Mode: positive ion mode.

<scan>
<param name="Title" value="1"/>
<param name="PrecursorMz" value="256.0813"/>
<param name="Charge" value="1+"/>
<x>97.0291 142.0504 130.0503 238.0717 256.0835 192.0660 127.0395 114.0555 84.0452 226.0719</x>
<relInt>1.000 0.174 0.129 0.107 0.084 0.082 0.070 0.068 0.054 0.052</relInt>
<label>"C5H5O2+" "C6H8NO3+" "C5H8NO3+" "C11H12NO5+ (loss of H2O)" "precursor" "C10H10NO3+ (loss of CH2O2 + H2O)" "C6H7O3+" "C5H8NO2+" "C4H6NO+" "C10H12NO5+ (loss of CH2O)"</label>
</scan>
Composition C11H14NO6+; not identified further. Class: Carboxylic acids and derivatives. It comes off at 145 s.

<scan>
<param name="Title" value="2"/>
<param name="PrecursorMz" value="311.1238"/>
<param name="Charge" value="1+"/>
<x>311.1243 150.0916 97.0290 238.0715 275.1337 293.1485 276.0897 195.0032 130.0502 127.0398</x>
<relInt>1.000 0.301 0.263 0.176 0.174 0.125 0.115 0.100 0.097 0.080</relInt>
<label>"precursor" "C9H12NO+" "C5H5O2+" "C11H12NO5+ (loss of C3H7NO)" "" "" "" "" "C5H8NO3+" "C6H7O3+"</label>
</scan>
C14H19N2O6+; most likely C14H18N2O6 as [M+H]+. No structure assigned. Class: Carboxylic acids and derivatives. It comes off at 145 s.

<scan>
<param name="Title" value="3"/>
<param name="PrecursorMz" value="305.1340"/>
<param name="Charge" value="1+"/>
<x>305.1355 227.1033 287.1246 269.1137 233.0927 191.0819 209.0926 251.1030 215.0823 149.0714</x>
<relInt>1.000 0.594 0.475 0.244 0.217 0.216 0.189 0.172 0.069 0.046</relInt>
<label>"precursor" "C10H15N2O4+ (loss of C2H6O3)" "C12H19N2O6+ (loss of H2O)" "C12H17N2O5+ (loss of 2 H2O)" "C12H13N2O3+ (loss of H8O4)" "C10H11N2O2+" "C10H13N2O3+ (loss of C2H8O4)" "C12H15N2O4+ (loss of 3 H2O)" "C12H11N2O2+ (loss of H10O5)" "C8H9N2O+"</label>
</scan>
Composition C12H21N2O7+; not identified further. Class: Diazines. It comes off at 135 s.

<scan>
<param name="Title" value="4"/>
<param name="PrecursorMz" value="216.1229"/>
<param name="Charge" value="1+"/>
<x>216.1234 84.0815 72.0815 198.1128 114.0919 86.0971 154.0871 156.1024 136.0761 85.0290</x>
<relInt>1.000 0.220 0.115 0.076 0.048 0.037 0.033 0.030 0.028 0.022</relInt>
<label>"precursor" "C5H10N+" "C4H10N+" "C10H16NO3+ (loss of H2O)" "C6H12NO+" "C5H12N+" "C8H12NO2+ (loss of C2H6O2)" "C8H14NO2+ (loss of C2H4O2)" "C8H10NO+ (loss of C2H8O3)" "C4H5O2+"</label>
</scan>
Composition C10H18NO4+; not identified further. It comes off at 145 s.

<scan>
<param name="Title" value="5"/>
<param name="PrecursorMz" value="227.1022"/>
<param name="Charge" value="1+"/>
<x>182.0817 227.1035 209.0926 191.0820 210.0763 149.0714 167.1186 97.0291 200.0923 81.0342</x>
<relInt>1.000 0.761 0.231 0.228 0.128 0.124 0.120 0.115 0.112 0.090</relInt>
<label>"C9H12NO3+ (loss of CH3NO)" "precursor" "C10H13N2O3+ (loss of H2O)" "C10H11N2O2+ (loss of 2 H2O)" "C10H12NO4+ (loss of NH3)" "C8H9N2O+ (loss of C2H6O3)" "" "C5H5O2+" "C9H14NO4+ (loss of HCN)" "C5H5O+"</label>
</scan>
Composition C10H15N2O4+; not identified further. It comes off at 137 s.

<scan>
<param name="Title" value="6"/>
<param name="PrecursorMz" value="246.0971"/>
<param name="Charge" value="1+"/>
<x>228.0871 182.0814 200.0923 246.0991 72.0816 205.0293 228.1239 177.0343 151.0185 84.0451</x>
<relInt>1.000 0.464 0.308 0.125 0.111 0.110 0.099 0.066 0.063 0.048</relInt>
<label>"C10H14NO5+ (loss of H2O)" "C9H12NO3+ (loss of CH2O2 + H2O)" "C9H14NO4+ (loss of CH2O2)" "precursor" "C4H10N+" "" "" "" "" "C4H6NO+"</label>
</scan>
C10H16NO6+; most likely C10H15NO6 as [M+H]+. No structure assigned. Class: Carboxylic acids and derivatives. It comes off at 144 s.

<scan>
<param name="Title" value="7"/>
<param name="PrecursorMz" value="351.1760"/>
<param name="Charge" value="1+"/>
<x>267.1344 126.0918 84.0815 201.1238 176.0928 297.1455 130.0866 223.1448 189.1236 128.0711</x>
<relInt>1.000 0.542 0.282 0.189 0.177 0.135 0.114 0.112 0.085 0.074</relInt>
<label>"C13H19N2O4+ (loss of CH8O4)" "C7H12NO+" "C5H10N+" "C9H17N2O3+" "C7H14NO4+" "C14H21N2O5+ (loss of 3 H2O)" "C6H12NO2+" "C12H19N2O2+" "C8H17N2O3+" "C6H10NO2+"</label>
</scan>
C14H27N2O8+; most likely C14H26N2O8 as [M+H]+. No structure assigned. It comes off at 144 s.

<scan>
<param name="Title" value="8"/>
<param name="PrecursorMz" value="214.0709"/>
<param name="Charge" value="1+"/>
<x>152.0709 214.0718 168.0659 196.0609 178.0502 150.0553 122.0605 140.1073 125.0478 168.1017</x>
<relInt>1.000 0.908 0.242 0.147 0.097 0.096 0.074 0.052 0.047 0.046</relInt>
<label>"C8H10NO2+ (loss of CH2O3)" "precursor" "C8H10NO3+ (loss of CH2O2)" "C9H10NO4+ (loss of H2O)" "C9H8NO3+ (loss of 2 H2O)" "C8H8NO2+ (loss of CH2O2 + H2O)" "C7H8NO+ (loss of C2H4O4)" "" "" ""</label>
</scan>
Composition C9H12NO5+; not identified further. It comes off at 138 s.

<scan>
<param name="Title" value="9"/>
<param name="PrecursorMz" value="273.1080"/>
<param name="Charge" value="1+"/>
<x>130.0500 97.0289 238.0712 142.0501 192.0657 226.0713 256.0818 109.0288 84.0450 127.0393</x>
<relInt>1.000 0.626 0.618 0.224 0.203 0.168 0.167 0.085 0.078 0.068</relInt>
<label>"C5H8NO3+" "C5H5O2+" "C11H12NO5+ (loss of H2O + NH3)" "C6H8NO3+" "C10H10NO3+ (loss of CH7NO3)" "C10H12NO5+ (loss of CH5NO)" "C11H14NO6+ (loss of NH3)" "C6H5O2+" "C4H6NO+" "C6H7O3+"</label>
</scan>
Composition C11H17N2O6+; not identified further. Class: Carboxylic acids and derivatives. It comes off at 142 s.

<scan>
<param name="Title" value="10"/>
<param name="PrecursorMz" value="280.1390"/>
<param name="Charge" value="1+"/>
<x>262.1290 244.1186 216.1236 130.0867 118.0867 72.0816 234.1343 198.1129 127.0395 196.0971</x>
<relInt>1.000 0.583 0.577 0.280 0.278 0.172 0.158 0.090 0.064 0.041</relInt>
<label>"C11H20NO6+ (loss of H2O)" "C11H18NO5+ (loss of 2 H2O)" "C10H18NO4+ (loss of CH2O2 + H2O)" "" "C5H12NO2+" "C4H10N+" "C10H20NO5+ (loss of CH2O2)" "C10H16NO3+ (loss of CH6O4)" "C6H7O3+" "C10H14NO3+ (loss of CH8O4)"</label>
</scan>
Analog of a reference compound (CC(C)CC(NC(C=O)C(O)C(O)C(O)CO)C(=O)O); mass difference -14.0157, -CH2. Formula C11H21NO7, [M+H]+. The link is tentative. It comes off at 139 s.

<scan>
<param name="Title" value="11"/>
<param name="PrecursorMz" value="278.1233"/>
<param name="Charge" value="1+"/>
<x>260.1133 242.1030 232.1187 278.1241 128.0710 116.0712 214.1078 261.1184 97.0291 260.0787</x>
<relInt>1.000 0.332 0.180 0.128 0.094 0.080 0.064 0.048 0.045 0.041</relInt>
<label>"C11H18NO6+ (loss of H2O)" "C11H16NO5+ (loss of 2 H2O)" "C10H18NO5+ (loss of CH2O2)" "precursor" "C6H10NO2+" "C5H10NO2+" "C10H16NO4+ (loss of CH2O2 + H2O)" "" "C5H5O2+" ""</label>
</scan>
C11H20NO7+; most likely C11H19NO7 as [M+H]+. No structure assigned. Class: Carboxylic acids and derivatives. It comes off at 139 s.
Ranked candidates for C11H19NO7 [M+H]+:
N-(1-Deoxy-1-fructosyl)proline, O=C(O)C1CCCN1CC1(O)OC(CO)C(O)C1O: 27%
O=C(O)C1CCCN1CC1(O)OCC(O)C(O)C1O: 16%
O=C(OCC1OC(O)C(O)C(O)C1O)C1CCCN1: 4%
O=CC(O)C(O)C(O)C(O)CN1CCCC1C(=O)O (in silico): 4%
something else: 49%

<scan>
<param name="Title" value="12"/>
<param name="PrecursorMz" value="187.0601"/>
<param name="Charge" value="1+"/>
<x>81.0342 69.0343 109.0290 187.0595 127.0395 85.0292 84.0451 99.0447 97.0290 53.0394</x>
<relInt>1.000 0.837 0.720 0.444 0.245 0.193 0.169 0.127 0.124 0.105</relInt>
<label>"C5H5O+" "C4H5O+" "C6H5O2+ (loss of C2H6O3)" "precursor" "C6H7O3+ (loss of C2H4O2)" "C4H5O2+" "" "C5H7O2+ (loss of C3H4O3)" "C5H5O2+ (loss of C3H6O3)" "C4H5+"</label>
</scan>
Composition C8H11O5+; not identified further. It comes off at 140 s.
Ranked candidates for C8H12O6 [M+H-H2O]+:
CC(=O)OC1C(O)C2COC(O2)C1O: 24%
CC(=O)OC1C2OCC(O2)C(O)C1O: 23%
something else: 53%

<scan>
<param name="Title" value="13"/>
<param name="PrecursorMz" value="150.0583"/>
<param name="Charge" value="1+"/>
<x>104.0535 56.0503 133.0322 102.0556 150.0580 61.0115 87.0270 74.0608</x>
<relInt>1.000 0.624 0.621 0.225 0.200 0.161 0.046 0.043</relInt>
<label>"C4H10NS+ (loss of CH2O2)" "C3H6N+ (loss of C2H6O2S)" "C5H9O2S+ (loss of NH3)" "C4H8NO2+ (loss of CH4S)" "precursor" "C2H5S+ (loss of C3H7NO2)" "C4H7S+ (loss of CH5NO2)" "C3H8NO+ (loss of C2H4OS)"</label>
</scan>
[M+H]+, C5H11NO2S, CSCCC(N)C(=O)O, Methionine [level 2]. Compound class: Carboxylic acids and derivatives. It comes off at 143 s.

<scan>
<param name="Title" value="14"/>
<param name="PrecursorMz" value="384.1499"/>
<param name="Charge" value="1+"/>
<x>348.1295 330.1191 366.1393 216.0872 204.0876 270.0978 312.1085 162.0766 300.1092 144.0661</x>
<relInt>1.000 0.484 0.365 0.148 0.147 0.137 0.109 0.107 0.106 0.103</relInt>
<label>"C14H22NO9+ (loss of 2 H2O)" "C14H20NO8+ (loss of 3 H2O)" "" "C9H14NO5+" "C8H14NO5+" "C12H16NO6+" "C14H18NO7+ (loss of H8O4)" "C6H12NO4+" "C13H18NO7+ (loss of CH8O4)" "C6H10NO3+"</label>
</scan>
C14H26NO11+; most likely C14H25NO11 as [M+H]+. No structure assigned. It comes off at 138 s.

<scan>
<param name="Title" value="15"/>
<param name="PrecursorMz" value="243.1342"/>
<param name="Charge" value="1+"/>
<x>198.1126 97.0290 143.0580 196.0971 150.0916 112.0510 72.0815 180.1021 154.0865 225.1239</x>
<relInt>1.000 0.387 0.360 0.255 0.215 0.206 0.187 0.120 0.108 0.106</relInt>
<label>"C10H16NO3+ (loss of CH3NO)" "C5H5O2+" "" "C10H14NO3+ (loss of CH5NO)" "C9H12NO+ (loss of C2H7NO3)" "" "C4H10N+" "C10H14NO2+ (loss of CH5NO2)" "C8H12NO2+ (loss of C3H7NO2)" "C11H17N2O3+ (loss of H2O)"</label>
</scan>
Composition C11H19N2O4+; not identified further. It comes off at 140 s.

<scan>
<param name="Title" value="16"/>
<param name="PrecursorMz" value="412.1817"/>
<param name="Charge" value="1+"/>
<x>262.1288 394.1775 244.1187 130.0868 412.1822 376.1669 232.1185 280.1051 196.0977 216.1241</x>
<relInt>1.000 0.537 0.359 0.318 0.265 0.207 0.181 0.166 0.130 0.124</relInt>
<label>"C11H20NO6+" "" "C11H18NO5+" "C6H12NO2+" "precursor" "" "C10H18NO5+" "" "C10H14NO3+" "C10H18NO4+"</label>
</scan>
C16H30NO11+; most likely C16H29NO11 as [M+H]+. No structure assigned. Class: Carboxylic acids and derivatives. It comes off at 143 s.

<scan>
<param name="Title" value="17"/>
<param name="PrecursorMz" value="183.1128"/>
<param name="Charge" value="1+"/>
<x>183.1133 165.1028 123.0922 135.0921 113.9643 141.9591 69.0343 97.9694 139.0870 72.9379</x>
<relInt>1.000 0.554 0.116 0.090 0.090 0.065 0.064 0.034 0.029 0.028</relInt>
<label>"precursor" "C9H13N2O+ (loss of H2O)" "C7H11N2+ (loss of C2H4O2)" "C8H11N2+ (loss of CH4O2)" "" "" "C4H5O+" "" "C7H11N2O+ (loss of C2H4O)" ""</label>
</scan>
C9H15N2O2+; most likely C9H14N2O2 as [M+H]+. No structure assigned. It comes off at 136 s.

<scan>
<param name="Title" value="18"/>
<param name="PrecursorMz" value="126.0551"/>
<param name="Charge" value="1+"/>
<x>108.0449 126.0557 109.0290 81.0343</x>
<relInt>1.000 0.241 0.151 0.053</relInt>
<label>"C6H6NO+ (loss of H2O)" "precursor" "C6H5O2+ (loss of NH3)" "C5H5O+ (loss of CH3NO)"</label>
</scan>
Composition C6H8NO2+; not identified further. Class: Phenols. It comes off at 144 s.

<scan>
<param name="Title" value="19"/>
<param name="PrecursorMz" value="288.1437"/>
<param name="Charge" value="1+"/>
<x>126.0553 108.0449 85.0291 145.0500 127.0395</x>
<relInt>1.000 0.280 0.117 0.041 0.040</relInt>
<label>"C6H8NO2+" "C6H6NO+" "C4H5O2+" "C6H9O4+" "C6H7O3+"</label>
</scan>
Composition C13H22NO6+; not identified further. It comes off at 138 s.

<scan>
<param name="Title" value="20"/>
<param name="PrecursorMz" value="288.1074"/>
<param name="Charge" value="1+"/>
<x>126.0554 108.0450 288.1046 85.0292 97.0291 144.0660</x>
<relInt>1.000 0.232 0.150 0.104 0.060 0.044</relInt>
<label>"C6H8NO2+" "C6H6NO+" "" "C4H5O2+" "C5H5O2+" "C6H10NO3+"</label>
</scan>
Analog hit: 2-methyl-3-[(2S,3R,4S,5S,6R)-3,4,5-trihydroxy-6-(hydroxymethyl)oxan-2-yl]oxypyran-4-one | Cc1occc(=O)c1OC1OC(CO)C(O)C(O)C1O | [M+H]+ | delta -0.9840 | +HN -O. That gives C12H17NO7 ([M+H]+). Probably O replaced by NH (such as acid to amide); the site is not known. Treat the relationship as a lead only. It comes off at 137 s.

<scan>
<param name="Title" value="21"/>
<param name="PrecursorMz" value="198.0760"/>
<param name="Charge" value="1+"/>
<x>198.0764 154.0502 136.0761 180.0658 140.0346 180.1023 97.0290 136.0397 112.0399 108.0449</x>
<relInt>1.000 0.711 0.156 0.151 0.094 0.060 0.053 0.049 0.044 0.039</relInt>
<label>"precursor" "C7H8NO3+ (loss of C2H4O)" "C8H10NO+ (loss of CH2O3)" "C9H10NO3+ (loss of H2O)" "C6H6NO3+ (loss of C3H6O)" "" "C5H5O2+" "C7H6NO2+ (loss of C2H6O2)" "C5H6NO2+ (loss of C4H6O2)" "C6H6NO+ (loss of C3H6O3)"</label>
</scan>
Composition C9H12NO4+; not identified further. It comes off at 144 s.

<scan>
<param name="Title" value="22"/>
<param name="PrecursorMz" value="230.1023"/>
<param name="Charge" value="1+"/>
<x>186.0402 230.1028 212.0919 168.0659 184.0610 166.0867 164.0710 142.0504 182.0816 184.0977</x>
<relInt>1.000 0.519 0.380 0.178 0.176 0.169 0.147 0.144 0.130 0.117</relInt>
<label>"C7H8NO5+ (loss of C3H8)" "precursor" "C10H14NO4+ (loss of H2O)" "C8H10NO3+ (loss of C2H6O2)" "C8H10NO4+ (loss of C2H6O)" "C9H12NO2+ (loss of CH2O2 + H2O)" "C9H10NO2+ (loss of CH6O3)" "C6H8NO3+ (loss of C4H8O2)" "C9H12NO3+ (loss of CH4O2)" "C9H14NO3+ (loss of CH2O2)"</label>
</scan>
C10H16NO5+; most likely C10H15NO5 as [M+H]+. No structure assigned. It comes off at 145 s.

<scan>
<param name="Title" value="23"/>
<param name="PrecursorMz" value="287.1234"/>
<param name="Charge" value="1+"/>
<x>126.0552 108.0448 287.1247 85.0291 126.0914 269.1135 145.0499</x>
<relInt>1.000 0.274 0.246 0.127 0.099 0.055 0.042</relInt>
<label>"C6H8NO2+" "C6H6NO+" "precursor" "C4H5O2+" "C7H12NO+" "C12H17N2O5+ (loss of H2O)" "C6H9O4+"</label>
</scan>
Composition C12H19N2O6+; not identified further. It comes off at 141 s.

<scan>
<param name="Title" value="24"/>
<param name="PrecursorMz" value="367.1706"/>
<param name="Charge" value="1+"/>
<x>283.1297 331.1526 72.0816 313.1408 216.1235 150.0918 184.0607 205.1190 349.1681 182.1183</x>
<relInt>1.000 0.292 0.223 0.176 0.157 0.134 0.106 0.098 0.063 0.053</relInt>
<label>"C13H19N2O5+ (loss of CH8O4)" "C14H23N2O7+ (loss of 2 H2O)" "C4H10N+" "C14H21N2O6+ (loss of 3 H2O)" "C10H18NO4+" "C9H12NO+" "C8H10NO4+" "C8H17N2O4+" "" "C10H16NO2+"</label>
</scan>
C14H27N2O9+; most likely C14H26N2O9 as [M+H]+. No structure assigned. Class: Carboxylic acids and derivatives. It comes off at 145 s.

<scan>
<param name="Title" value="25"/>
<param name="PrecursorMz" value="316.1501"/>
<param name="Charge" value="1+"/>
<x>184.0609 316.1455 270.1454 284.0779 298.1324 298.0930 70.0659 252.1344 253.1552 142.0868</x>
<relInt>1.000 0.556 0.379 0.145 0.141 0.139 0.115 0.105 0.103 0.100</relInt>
<label>"C8H10NO4+" "" "C12H20N3O4+ (loss of CH2O2)" "" "" "" "C4H8N+" "" "" "C7H12NO2+"</label>
</scan>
C13H22N3O6+; most likely C13H21N3O6 as [M+H]+. No structure assigned. It comes off at 137 s.
Ranked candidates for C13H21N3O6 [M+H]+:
Trofinetide, CC1(C(=O)NC(CCC(=O)O)C(=O)O)CCCN1C(=O)CN: 10%
something else: 90%

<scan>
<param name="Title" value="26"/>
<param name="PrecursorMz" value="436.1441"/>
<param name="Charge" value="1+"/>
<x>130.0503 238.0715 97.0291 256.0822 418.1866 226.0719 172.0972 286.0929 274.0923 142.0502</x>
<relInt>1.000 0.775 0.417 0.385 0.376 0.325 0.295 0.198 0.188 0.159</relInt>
<label>"C5H8NO3+" "C11H12NO5+" "C5H5O2+" "C11H14NO6+" "" "C10H12NO5+" "C8H14NO3+" "C12H16NO7+" "" "C6H8NO3+"</label>
</scan>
Composition C17H26NO12+; not identified further. It comes off at 144 s.

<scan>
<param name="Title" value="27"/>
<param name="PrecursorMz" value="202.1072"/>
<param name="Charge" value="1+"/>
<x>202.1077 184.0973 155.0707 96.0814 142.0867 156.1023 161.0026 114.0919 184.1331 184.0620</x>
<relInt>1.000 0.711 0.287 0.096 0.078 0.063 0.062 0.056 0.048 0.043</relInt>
<label>"precursor" "C9H14NO3+ (loss of H2O)" "C8H11O3+ (loss of CH5NO)" "C6H10N+" "C7H12NO2+ (loss of C2H4O2)" "C8H14NO2+ (loss of CH2O2)" "" "C6H12NO+ (loss of C3H4O3)" "" ""</label>
</scan>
Composition C9H16NO4+; not identified further. It comes off at 143 s.

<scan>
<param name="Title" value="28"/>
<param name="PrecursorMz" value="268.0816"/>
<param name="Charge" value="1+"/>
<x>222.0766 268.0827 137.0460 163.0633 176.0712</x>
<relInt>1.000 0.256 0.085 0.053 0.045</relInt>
<label>"C11H12NO4+ (loss of CH2O2)" "precursor" "C4H9O5+" "" "C10H10NO2+ (loss of C2H4O4)"</label>
</scan>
Composition C12H14NO6+; not identified further. It comes off at 147 s.

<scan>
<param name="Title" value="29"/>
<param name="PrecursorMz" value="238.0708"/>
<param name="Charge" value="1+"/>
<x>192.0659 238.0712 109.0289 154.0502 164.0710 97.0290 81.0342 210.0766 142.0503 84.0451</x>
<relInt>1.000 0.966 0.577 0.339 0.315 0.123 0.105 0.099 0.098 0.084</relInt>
<label>"C10H10NO3+ (loss of CH2O2)" "precursor" "C6H5O2+" "C7H8NO3+ (loss of C4H4O2)" "C9H10NO2+ (loss of C2H2O3)" "C5H5O2+" "C5H5O+" "C10H12NO4+ (loss of CO)" "C6H8NO3+ (loss of C5H4O2)" "C4H6NO+"</label>
</scan>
Composition C11H12NO5+; not identified further. Class: Carboxylic acids and derivatives. It comes off at 141 s.

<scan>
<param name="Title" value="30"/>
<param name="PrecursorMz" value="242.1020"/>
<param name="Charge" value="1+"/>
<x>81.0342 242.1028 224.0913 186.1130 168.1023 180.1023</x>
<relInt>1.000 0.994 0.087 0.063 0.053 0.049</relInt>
<label>"C5H5O+" "precursor" "" "C9H16NO3+ (loss of C2O2)" "C9H14NO2+ (loss of C2H2O3)" "C10H14NO2+ (loss of CH2O3)"</label>
</scan>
Composition C11H16NO5+; not identified further. It comes off at 141 s.

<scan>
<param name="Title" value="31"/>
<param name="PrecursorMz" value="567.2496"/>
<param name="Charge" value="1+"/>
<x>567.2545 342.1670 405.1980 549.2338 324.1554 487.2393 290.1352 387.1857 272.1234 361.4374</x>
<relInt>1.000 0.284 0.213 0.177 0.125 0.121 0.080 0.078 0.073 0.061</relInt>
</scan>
Unknown. It comes off at 137 s.

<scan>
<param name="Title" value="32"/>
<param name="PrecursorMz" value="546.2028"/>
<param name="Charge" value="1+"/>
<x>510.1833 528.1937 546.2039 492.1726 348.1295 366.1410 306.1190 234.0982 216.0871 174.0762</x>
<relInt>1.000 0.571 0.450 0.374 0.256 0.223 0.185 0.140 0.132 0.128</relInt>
<label>"C20H32NO14+ (loss of 2 H2O)" "C20H34NO15+ (loss of H2O)" "precursor" "C20H30NO13+ (loss of 3 H2O)" "C14H22NO9+" "C14H24NO10+" "C12H20NO8+" "C9H16NO6+" "C9H14NO5+" "C7H12NO4+"</label>
</scan>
C20H36NO16+; most likely C20H35NO16 as [M+H]+. No structure assigned. It comes off at 138 s.

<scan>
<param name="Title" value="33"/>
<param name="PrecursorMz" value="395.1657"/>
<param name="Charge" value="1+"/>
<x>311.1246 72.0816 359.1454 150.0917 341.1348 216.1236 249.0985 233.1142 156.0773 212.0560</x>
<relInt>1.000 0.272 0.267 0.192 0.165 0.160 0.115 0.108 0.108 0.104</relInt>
<label>"C14H19N2O6+ (loss of CH8O4)" "C4H10N+" "C15H23N2O8+ (loss of 2 H2O)" "C9H12NO+" "C15H21N2O7+ (loss of 3 H2O)" "C10H18NO4+" "C10H17O7+" "C9H17N2O5+" "" "C9H10NO5+"</label>
</scan>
C15H27N2O10+; most likely C15H26N2O10 as [M+H]+. No structure assigned. It comes off at 146 s.
Ranked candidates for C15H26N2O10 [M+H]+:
CC(C)C(NCC1(O)OCC(O)C(O)C1O)C(=O)NC(CC(=O)O)C(=O)O: 15%
something else: 85%

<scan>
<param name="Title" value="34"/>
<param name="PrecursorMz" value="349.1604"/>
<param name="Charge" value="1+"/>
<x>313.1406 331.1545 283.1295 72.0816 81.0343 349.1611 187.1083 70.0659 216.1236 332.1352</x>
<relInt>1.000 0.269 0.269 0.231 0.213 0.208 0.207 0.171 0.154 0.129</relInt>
<label>"C14H21N2O6+ (loss of 2 H2O)" "" "C13H19N2O5+ (loss of CH6O3)" "C4H10N+" "C5H5O+" "precursor" "C8H15N2O3+" "C4H8N+" "C10H18NO4+" "C14H22NO8+ (loss of NH3)"</label>
</scan>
C14H25N2O8+; most likely C14H24N2O8 as [M+H]+. No structure assigned. It comes off at 139 s.

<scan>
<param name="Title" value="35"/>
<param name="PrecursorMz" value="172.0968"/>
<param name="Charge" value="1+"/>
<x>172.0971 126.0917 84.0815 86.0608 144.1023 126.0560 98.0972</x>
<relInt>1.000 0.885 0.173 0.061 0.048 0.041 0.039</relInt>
<label>"precursor" "C7H12NO+ (loss of CH2O2)" "C5H10N+ (loss of C3H4O3)" "C4H8NO+ (loss of C4H6O2)" "C7H14NO2+ (loss of CO)" "C6H8NO2+ (loss of C2H6O)" "C6H12N+ (loss of C2H2O3)"</label>
</scan>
Composition C8H14NO3+; not identified further. Class: Carboxylic acids and derivatives. It comes off at 146 s.

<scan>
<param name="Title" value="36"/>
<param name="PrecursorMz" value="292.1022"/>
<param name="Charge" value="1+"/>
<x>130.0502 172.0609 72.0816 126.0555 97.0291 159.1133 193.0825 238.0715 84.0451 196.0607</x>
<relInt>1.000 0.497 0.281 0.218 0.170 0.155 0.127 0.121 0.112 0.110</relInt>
<label>"C5H8NO3+" "C7H10NO4+" "C4H10N+" "C6H8NO2+" "C5H5O2+" "" "" "C11H12NO5+ (loss of 3 H2O)" "C4H6NO+" "C9H10NO4+ (loss of C2H8O4)"</label>
</scan>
Composition C11H18NO8+; not identified further. It comes off at 146 s.

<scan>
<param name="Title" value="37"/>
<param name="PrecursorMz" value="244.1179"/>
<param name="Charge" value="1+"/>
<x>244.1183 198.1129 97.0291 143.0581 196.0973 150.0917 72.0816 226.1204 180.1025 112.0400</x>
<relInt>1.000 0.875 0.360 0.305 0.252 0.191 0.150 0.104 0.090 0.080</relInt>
<label>"precursor" "C10H16NO3+ (loss of CH2O2)" "C5H5O2+" "" "C10H14NO3+ (loss of CH4O2)" "C9H12NO+ (loss of C2H6O4)" "C4H10N+" "" "C10H14NO2+ (loss of CH2O2 + H2O)" "C5H6NO2+"</label>
</scan>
Composition C11H18NO5+; not identified further. Class: Carboxylic acids and derivatives. It comes off at 143 s.

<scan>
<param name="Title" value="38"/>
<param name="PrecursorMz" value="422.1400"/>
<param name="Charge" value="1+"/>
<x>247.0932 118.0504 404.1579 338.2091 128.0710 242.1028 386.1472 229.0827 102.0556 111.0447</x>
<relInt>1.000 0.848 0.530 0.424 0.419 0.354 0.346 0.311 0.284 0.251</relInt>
<label>"C9H15N2O6+" "C4H8NO3+" "" "" "C6H10NO2+" "C11H16NO5+" "" "C9H13N2O5+" "C4H8NO2+" "C6H7O2+"</label>
</scan>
C15H24N3O11+; most likely C15H23N3O11 as [M+H]+. No structure assigned. It comes off at 143 s.

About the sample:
Source given for the study: cereal vinegar sediment (food)
MS platform: Q Exactive HF-X
Preparation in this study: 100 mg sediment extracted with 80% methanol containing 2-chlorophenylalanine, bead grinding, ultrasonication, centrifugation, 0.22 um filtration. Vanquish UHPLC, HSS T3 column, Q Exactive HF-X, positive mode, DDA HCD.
Sample: extract: 80% methanol; material: cereal vinegar sediment; method: positive mode, HSS T3, Q Exactive HF-X
Title: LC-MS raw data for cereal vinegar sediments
Tags: cereal vinegar sediment, LC-MS
